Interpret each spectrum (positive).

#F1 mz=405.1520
119.0859 2 C9H11+
133.1015 2 C10H13+
135.0807 2 C9H11O+
151.0750 2 C9H11O2+
163.0755 2 C10H11O2+
193.0498 2 C10H9O4+
215.1067 2 C14H15O2+ (loss of C5H11NaO6)
243.1038 2
253.1242 2
257.1178 2 C16H17O3+ (loss of C3H9NaO5)
271.1358 2
285.1144 2
305.0998 11 C14H18NaO6+ (loss of C5H8O2)
327.1631 2
333.1304 11 C16H22NaO6+ (loss of C3H4O2)
345.1740 2
373.1645 2
405.1512 100 C19H26NaO8+ (precursor)
Annotation: The ion is C19H26NaO8+. Confidence 0.94. It comes off at 779 s.

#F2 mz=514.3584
59.0490 41 C3H7O+
89.0593 2
103.0752 15 C5H11O2+
117.0541 2
117.0911 6 C6H13O2+
131.0703 100 C6H11O3+
193.0845 2
514.3626 3 C24H52NO10+ (precursor)
Annotation: Likely formula C24H48O10 ([M+NH4]+, ion C24H52NO10+). Confidence 0.98. It comes off at 791 s.
Possible structures for C24H48O10 [M+NH4]+ (probability): CC(O)COC(C)COC(C)COC(C)COC(C)COC(C)COC(C)COC(C)C(=O)O (in silico) (0.16) | CC(O)COC(C)COC(C)COC(C)C(=O)OC(C)COC(C)COC(C)COC(C)CO (0.08) | CC(O)COC(C)COC(C)COC(C)COC(C)COC(C)COC(C)COCCC(=O)O (0.04) | none of these (0.72)

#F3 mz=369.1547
59.0490 5 C3H7O+
69.0699 2
117.0547 36 C5H9O3+
149.0235 66 C8H5O3+
163.0392 71 C9H7O3+
167.0339 7 C8H7O4+
193.0498 48 C10H9O4+ (loss of C8H16O4)
207.0655 26 C11H11O4+ (loss of C7H14O4)
217.0866 3
235.0964 3
253.1074 100 C13H17O5+ (loss of C5H8O3)
254.1110 2
255.0846 2
279.1231 35 C15H19O5+ (loss of C3H6O3)
281.1007 2
283.0815 19 C13H15O7+ (loss of C5H10O)
293.1386 3
307.1177 3
Annotation: Likely formula C18H24O8 ([M+H]+, ion C18H25O8+). Class: Benzene and substituted derivatives. Confidence 0.92. It comes off at 797 s.

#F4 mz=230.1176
72.0443 90 C3H6NO+ (loss of C11H10O)
73.0475 1
157.0650 4 C11H9O+ (loss of C3H7NO)
185.0600 100 C12H9O2+ (loss of C2H7N)
186.0634 3
230.1183 50 C14H16NO2+ (precursor)
Annotation: Likely formula C14H15NO2 ([M+H]+, ion C14H16NO2+). Confidence 1.00. It comes off at 801 s.
Possible structures for C14H15NO2 [M+H]+ (probability): Cc1oc(-c2ccccc2)cc1C(=O)N(C)C (in silico) (0.15) | none of these (0.85)

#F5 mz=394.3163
57.0333 100 C3H5O+
59.0490 35 C3H7O+
81.0697 22 C6H9+
97.0649 12 C6H9O+
99.0802 46 C6H11O+
101.0962 5 C6H13O+
115.0753 62 C6H11O2+
117.0913 19 C6H13O2+
121.1014 5 C9H13+
147.1166 4 C11H15+
149.0237 8
157.1224 80 C9H17O2+
158.1266 5
187.1121 5 C13H15O+
193.0501 4
207.0651 5
243.1391 4
257.1537 5
Annotation: Likely formula C20H40O6 ([M+NH4]+, ion C20H44NO6+). Class: Organooxygen compounds. Confidence 0.95. It comes off at 816 s.
Possible structures for C20H40O6 [M+NH4]+ (probability): C=CCOCC(C)OCC(C)OCC(C)OCC(C)OCC(C)OCC (in silico) (0.08) | C=CCOC(C)COC(C)COC(C)COC(C)COC(C)COCC (in silico) (0.04) | none of these (0.88)

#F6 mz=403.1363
119.0862 4 C9H11+
121.0654 4 C8H9O+
133.1015 4 C10H13+
137.0587 4
147.0809 4 C10H11O+
163.0766 4
187.1118 4 C13H15O+
255.1026 5 C16H15O3+ (loss of C3H9NaO5)
255.1401 4
265.1240 4
289.0679 11 C13H14NaO6+ (loss of C6H10O2)
297.1519 5
303.0839 14 C14H16NaO6+ (loss of C5H8O2)
311.1670 4
325.1469 6
343.1965 4
385.0912 5
403.1353 100 C19H24NaO8+ (precursor)
Annotation: The ion is C19H24NaO8+. Confidence 0.98. It comes off at 820 s.

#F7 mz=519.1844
139.0001 22 C4H4NaO4+
149.0233 48 C8H5O3+
157.0836 18 C6H14NaO3+
189.0549 9 C11H9O3+
193.0496 13 C10H9O4+
207.0651 16 C11H11O4+
237.0731 11 C10H14NaO5+
255.0841 100 C10H16NaO6+
277.0683 6 C12H14NaO6+
287.0885 10 C14H16NaO5+
305.0999 41 C14H18NaO6+
341.0654 8
353.1566 24 C16H26NaO7+ (loss of C8H6O4)
375.0694 17 C16H16NaO9+ (loss of C8H16O2)
403.1001 48 C18H20NaO9+ (loss of C6H12O2)
403.1712 8
421.1832 10 C20H30NaO8+ (loss of C4H2O3)
447.2925 15
Annotation: Likely formula C24H32O11 ([M+Na]+, ion C24H32NaO11+). Class: Carboxylic acids and derivatives. Confidence 0.93. It comes off at 824 s.

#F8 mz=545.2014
121.0289 2
133.0286 2
140.1069 5
149.0234 100 C8H5O3+
167.0336 1
175.0385 1
177.0548 1
189.0547 25 C11H9O3+
191.0694 1
193.0496 36 C10H9O4+
207.0650 5 C11H11O4+
233.0807 8 C13H13O4+
251.0889 1
291.1223 2
341.0655 11 C18H13O7+
359.0760 5 C18H15O8+ (loss of C10H18O3)
385.0921 4 C20H17O8+ (loss of C8H16O3)
429.1155 1
Annotation: The ion is C28H33O11+. Confidence 0.97. It comes off at 830 s.

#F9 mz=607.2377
139.0005 9 C4H4NaO4+
149.0234 36 C8H5O3+
157.0838 11 C6H14NaO3+
189.0546 18 C11H9O3+
193.0495 34 C10H9O4+
227.0526 30 C8H12NaO6+
237.0739 8 C10H14NaO5+
255.0844 100 C10H16NaO6+
256.0878 9
277.0683 16 C12H14NaO6+
295.1177 32 C15H19O6+
325.1254 9 C14H22NaO7+
353.1571 27 C16H26NaO7+
375.0710 16
375.1412 35 C18H24NaO7+
393.1525 58 C18H26NaO8+
491.1535 57 C22H28NaO11+ (loss of C6H12O2)
492.1563 10
Annotation: Likely formula C28H40O13 ([M+Na]+, ion C28H40NaO13+). Confidence 0.97. It comes off at 833 s.

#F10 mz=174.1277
118.0651 3 C8H8N+ (loss of C4H8)
132.0808 11 C9H10N+ (loss of C3H6)
144.0808 1 C10H10N+ (loss of C2H6)
145.0887 2 C10H11N+•
146.0596 1
146.0967 1
158.0968 1 C11H12N+ (loss of CH4)
159.1044 3 C11H13N+•
174.1278 100 C12H16N+ (precursor)
Annotation: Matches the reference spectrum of 2,2,4-Trimethyl-1,2-dihydroquinoline. Formula C12H15N, ion [M+H]+, structure CC1=CC(C)(C)Nc2ccccc21. Belongs to Organoheterocyclic compounds / Quinolines and derivatives. It comes off at 836 s.

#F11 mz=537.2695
79.0541 18 C6H7+
91.0541 28 C7H7+
93.0696 17 C7H9+
97.0645 26 C6H9O+
105.0697 22 C8H9+
117.0698 23 C9H9+
119.0856 50 C9H11+
131.0493 16 C9H7O+
145.0649 22 C10H9O+
145.1012 100 C11H13+
147.0807 31 C10H11O+
149.0236 39 C8H5O3+
173.0958 27 C12H13O+
189.0541 25 C11H9O3+
193.0499 65 C10H9O4+
255.0862 26 C12H15O6+
283.1153 20
295.1169 25 C15H19O6+
Annotation: The ion is C28H41O10+. Confidence 0.97. It comes off at 840 s.

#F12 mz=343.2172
149.0240 1
158.0968 2 C11H12N+ (loss of C13H15N)
172.1137 1
185.1080 1
193.0498 1
203.0942 1
263.1541 2 C18H19N2+ (loss of C6H8)
283.1337 1
287.1548 2 C20H19N2+ (loss of C4H8)
288.1620 1
301.1692 1
313.1704 37 C22H21N2+ (loss of C2H6)
314.1754 1
327.1861 32 C23H23N2+ (loss of CH4)
328.1937 27 C23H24N2+•
329.1986 1
341.2018 1
343.2175 100 C24H27N2+ (precursor)
Annotation: The ion is C24H27N2+. Confidence 0.99. It comes off at 840 s.

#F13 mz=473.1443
131.0492 2
133.0287 4
149.0236 100 C8H5O3+
175.0393 15 C10H7O3+
177.0551 2
193.0499 69 C10H9O4+
219.0658 5 C12H11O4+
237.0758 2
263.0919 5 C14H15O5+
341.0663 71 C18H13O7+ (loss of C6H12O3)
343.0824 3
359.0768 51 C18H15O8+ (loss of C6H10O2)
369.0966 1
385.0925 98 C20H17O8+ (loss of C4H8O2)
429.1187 46 C22H21O9+ (loss of C2H4O)
473.1446 18 C24H25O10+ (precursor)
Annotation: The ion is C24H25O10+. Confidence 0.96. It comes off at 843 s.

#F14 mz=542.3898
87.0441 4 C4H7O2+
89.0595 100 C4H9O2+
103.0389 5 C4H7O3+
107.0703 9 C4H11O3+
107.0858 5 C8H11+
113.0596 3
121.1013 3
123.1170 4
133.0859 85 C6H13O3+
149.0240 3
163.1481 21 C12H19+
177.1119 10 C8H17O4+
181.1584 7 C12H21O+
225.1850 22 C14H25O2+
283.1780 3
327.2043 5
Annotation: Likely formula C26H52O10 ([M+NH4]+, ion C26H56NO10+). Confidence 0.91. It comes off at 874 s.

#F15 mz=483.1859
85.0281 7 C4H5O2+
91.0548 3
113.0233 69 C5H5O3+
133.0283 7 C8H5O2+
135.0810 3
149.0234 58 C8H5O3+
161.0967 4
163.0391 19 C9H7O3+
171.0654 53 C8H11O4+
189.0548 53 C11H9O3+
193.0497 100 C10H9O4+
207.0654 18 C11H11O4+
213.0938 3
221.0809 8 C12H13O4+
233.0802 9 C13H13O4+
255.0865 50 C12H15O6+
295.1178 72 C15H19O6+ (loss of C8H12O5)
421.1601 4
Annotation: Best ion formula, uncertain: C23H31O11+. Confidence 0.82. It comes off at 876 s.

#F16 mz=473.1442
127.0758 3
133.0288 5 C8H5O2+
149.0235 100 C8H5O3+
150.0268 4
175.0394 12 C10H7O3+
193.0497 72 C10H9O4+
199.0751 2
219.0645 3
237.0751 5 C12H13O5+
263.0917 5 C14H15O5+
341.0660 56 C18H13O7+ (loss of C6H12O3)
343.0785 2
359.0765 45 C18H15O8+ (loss of C6H10O2)
375.0671 3
375.1422 5
385.0920 83 C20H17O8+ (loss of C4H8O2)
429.1182 36 C22H21O9+ (loss of C2H4O)
473.1420 32 C24H25O10+ (precursor)
Annotation: The ion is C24H25O10+. Class: Carboxylic acids and derivatives. Confidence 0.96. It comes off at 880 s.

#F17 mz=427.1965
59.0490 12 C3H7O+
73.0647 4 C4H9O+
87.0443 3
121.1012 2
145.0863 3
149.0235 100 C8H5O3+
157.1015 2
163.0391 32 C9H7O3+
189.0547 18 C11H9O3+
195.1178 2
207.0653 59 C11H11O4+
215.1067 2
221.0811 23 C12H13O4+
247.0967 5 C14H15O4+ (loss of C7H16O5)
265.1068 2
311.1144 3
323.1493 26 C17H23O6+ (loss of C4H8O3)
351.1439 12 C18H23O7+ (loss of C3H8O2)
Annotation: Likely formula C21H30O9 ([M+H]+, ion C21H31O9+). Confidence 0.88. It comes off at 881 s.

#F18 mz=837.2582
81.0796 1
129.0522 5 C4H10NaO3+
149.0227 3
193.0487 3
263.1522 1
268.0826 1
277.0686 12 C12H14NaO6+
340.6619 1
347.1098 19 C16H20NaO7+
365.1208 100 C16H22NaO8+
366.1230 6
513.1366 10 C24H26NaO11+
583.1792 17
584.1978 2
601.2090 16
698.1524 1
741.0836 1
770.7755 1
Annotation: Likely formula C40H46O18 ([M+Na]+, ion C40H46NaO18+). Confidence 0.95. It comes off at 883 s.
Possible structures for C40H46O18 [M+Na]+ (probability): O=C(OCCOCCO)c1ccccc1C(=O)OCCOCCOC(=O)c1ccccc1C(=O)OCCOCCOC(=O)c1ccccc1C(=O)OCCOCCO (in silico) (0.14) | COCC(O)COC(=O)c1ccccc1C(=O)OCCOCCOC(=O)c1ccccc1C(=O)OCCOCCOC(=O)c1ccccc1C(=O)OCC(O)COC (in silico) (0.04) | none of these (0.82)

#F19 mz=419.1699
69.0697 22 C5H9+
87.0807 1
99.0076 4 C4H3O3+
117.0181 2
135.0808 1
149.0234 100 C8H5O3+
167.0340 11 C8H7O4+
185.0450 2
185.0806 4 C9H13O4+
217.0863 2
235.0965 28 C13H15O4+ (loss of C9H12O4)
253.1051 2
Annotation: Best ion formula, uncertain: C22H27O8+. Confidence 0.66. It comes off at 885 s.

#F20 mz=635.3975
149.0233 19 C8H5O3+
207.0646 17 C11H11O4+
437.2367 100
451.2220 33
563.3588 18
617.4052 18
Annotation: Likely formula C30H60O12 ([M+Na]+, ion C30H60NaO12+). This ion alone may not settle the call. Confidence 0.91. It comes off at 887 s.

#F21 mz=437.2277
120.9661 4
139.0731 4 C6H12NaO2+
141.0892 2
146.9819 39 C2H5NaO4P+
149.0237 2
157.0837 43 C6H14NaO3+
164.9924 7 C2H7NaO5P+
203.0448 8 C6H13NaO4P+
219.0395 29 C6H13NaO5P+
221.0552 29 C6H15NaO5P+
237.0501 52 C6H15NaO6P+
257.1730 1
263.0653 2
321.1441 14 C12H27NaO6P+ (loss of C6H12O2)
334.1713 2
337.1391 100 C12H27NaO7P+ (loss of C6H12O)
338.1436 3
437.2284 70 C18H39NaO8P+ (precursor)
Annotation: Likely formula C18H39O8P ([M+Na]+, ion C18H39NaO8P+). Class: Organic phosphoric acids and derivatives. Confidence 0.97. It comes off at 897 s.
Possible structures for C18H39O8P [M+Na]+ (probability): bis(2-butoxyethyl) 2-(4-hydroxybutoxy)ethyl phosphate, CCCCOCCOP(=O)(OCCOCCCC)OCCOCCCCO (0.36) | bis(2-butoxyethyl) 2-(3-hydroxybutoxy)ethyl phosphate, CCCCOCCOP(=O)(OCCOCCCC)OCCOCCC(C)O (0.25) | bis(2-butoxyethyl) 2-(2-hydroxybutoxy)ethyl phosphate, CCCCOCCOP(=O)(OCCOCCCC)OCCOCC(O)CC (in silico) (0.04) | none of these (0.35)

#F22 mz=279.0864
149.0236 5 C8H5O3+ (loss of C6H10O3)
189.0549 12 C11H9O3+ (loss of C3H6O3)
193.0500 3
221.0447 100 C11H9O5+ (loss of C3H6O)
239.0554 3
279.0862 8 C14H15O6+ (precursor)
Annotation: The ion is C14H15O6+. Class: Benzene and substituted derivatives. Confidence 0.99. It comes off at 906 s.

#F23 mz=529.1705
69.0697 3
103.0390 2
121.0282 1
149.0234 100 C8H5O3+
167.0343 1
189.0548 2
193.0496 26 C10H9O4+
199.0754 2
207.0650 1
217.0859 21 C13H13O3+
235.0960 1
253.1064 1
261.1121 6 C15H17O4+
341.0658 8 C18H13O7+ (loss of C9H16O4)
359.0765 8 C18H15O8+ (loss of C9H14O3)
383.1122 1
401.1219 1
427.1387 4
Annotation: Best ion formula, uncertain: C27H29O11+. Confidence 0.65. It comes off at 908 s.

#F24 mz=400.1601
55.9086 5
149.0232 8 C8H5O3+
163.0392 10 C9H7O3+
189.0543 19 C11H9O3+
221.0448 100 C11H9O5+ (loss of C7H17NO4)
279.0863 53 C14H15O6+ (loss of C4H11NO3)
384.0042 5
Annotation: Likely formula C18H22O9 ([M+NH4]+, ion C18H26NO9+). Confidence 0.97. It comes off at 912 s.

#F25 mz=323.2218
91.0541 15 C7H7+
93.0697 16 C7H9+
107.0855 17 C8H11+
119.0855 33 C9H11+
121.1012 61 C9H13+
131.0856 19 C10H11+ (loss of C9H20O4)
133.1013 100 C10H13+ (loss of C9H18O4)
135.1169 46 C10H15+ (loss of C9H16O4)
145.1013 24 C11H13+ (loss of C8H18O4)
147.1170 59 C11H15+ (loss of C8H16O4)
157.1013 15 C12H13+ (loss of C7H18O4)
171.1171 23 C13H15+ (loss of C6H16O4)
189.1638 17 C14H21+ (loss of C5H10O4)
203.1795 31 C15H23+ (loss of C4H8O4)
213.1639 75 C16H21+ (loss of C3H10O4)
231.1745 93 C16H23O+ (loss of C3H8O3)
249.1851 29 C16H25O2+ (loss of C3H6O2)
323.2231 14 C19H31O4+ (precursor)
Annotation: The ion is C19H31O4+. Confidence 1.00. It comes off at 913 s.

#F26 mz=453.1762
69.0697 24 C5H9+
85.0283 4
113.0233 42 C5H5O3+
131.0343 4
133.0286 7 C8H5O2+
149.0234 53 C8H5O3+
163.0391 100 C9H7O3+
181.0497 17 C9H9O4+
193.0497 74 C10H9O4+
199.0966 31 C10H15O4+
207.0653 6 C11H11O4+
217.0861 17 C13H13O3+
249.1120 9 C14H17O4+
255.0865 26 C12H15O6+ (loss of C10H14O4)
261.1116 4 C15H17O4+ (loss of C7H12O6)
323.1482 7 C17H23O6+ (loss of C5H6O4)
391.0963 3
391.1390 64 C20H23O8+ (loss of C2H6O2)
Annotation: Likely formula C22H28O10 ([M+H]+, ion C22H29O10+). Confidence 0.96. It comes off at 927 s.

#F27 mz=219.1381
119.0858 2 C9H11+ (loss of C5H8O2)
131.0857 6 C10H11+ (loss of C4H8O2)
145.1014 9 C11H13+ (loss of C3H6O2)
147.1172 1 C11H15+ (loss of C3H4O2)
151.0757 1 C9H11O2+ (loss of C5H8)
159.0809 2 C11H11O+ (loss of C3H8O)
159.1171 6 C12H15+ (loss of C2H4O2)
163.0755 2 C10H11O2+ (loss of C4H8)
173.1328 35 C13H17+ (loss of CH2O2)
177.0913 7 C11H13O2+ (loss of C3H6)
187.1121 7 C13H15O+ (loss of CH4O)
188.1200 2
190.0992 4 C12H14O2+•
191.1071 2 C12H15O2+ (loss of C2H4)
191.1434 7 C13H19O+ (loss of CO)
201.1282 2 C14H17O+ (loss of H2O)
204.1149 8 C13H16O2+•
219.1382 100 C14H19O2+ (precursor)
Annotation: The ion is C14H19O2+. Confidence 1.00. It comes off at 940 s.

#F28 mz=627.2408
51.9669 8
149.0231 26 C8H5O3+
167.0926 15
193.0494 10 C10H9O4+
207.0658 20 C11H11O4+
277.0683 82 C12H14NaO6+
278.0714 9
293.1388 10 C16H21O5+
295.1187 12 C15H19O6+
305.1014 9 C16H17O6+
317.1010 10 C17H17O6+
373.1656 11 C21H25O6+
375.1412 98 C18H24NaO7+
376.1482 19 C18H25NaO7+•
539.2053 14
541.1022 8
541.1683 100 C26H30NaO11+ (loss of C5H10O)
542.1689 26
Annotation: Likely formula C31H40O12 ([M+Na]+, ion C31H40NaO12+). Confidence 0.91. It comes off at 952 s.

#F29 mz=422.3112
57.0333 96 C3H5O+
59.0490 14 C3H7O+
69.0699 6 C5H9+
75.0440 8 C3H7O2+
79.0545 3
81.0696 17 C6H9+
87.0808 3
97.0646 21 C6H9O+
99.0803 35 C6H11O+
101.0964 3
115.0752 100 C6H11O2+
117.0917 3
145.1012 3
149.0237 3
157.1223 66 C9H17O2+
193.0499 6
232.1340 7 C14H18NO2+ (loss of C7H26O5)
358.2218 4
Annotation: Likely formula C21H40O7 ([M+NH4]+, ion C21H44NO7+). Confidence 0.92. It comes off at 955 s.

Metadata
Source given for the study: environmental samples
Instrument: Q Exactive
Preparation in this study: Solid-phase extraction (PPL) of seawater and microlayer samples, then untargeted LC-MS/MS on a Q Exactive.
Setting: seaspray mesocosm
Material: total organic matter
Extract: solid-phase extraction (PPL)
Project: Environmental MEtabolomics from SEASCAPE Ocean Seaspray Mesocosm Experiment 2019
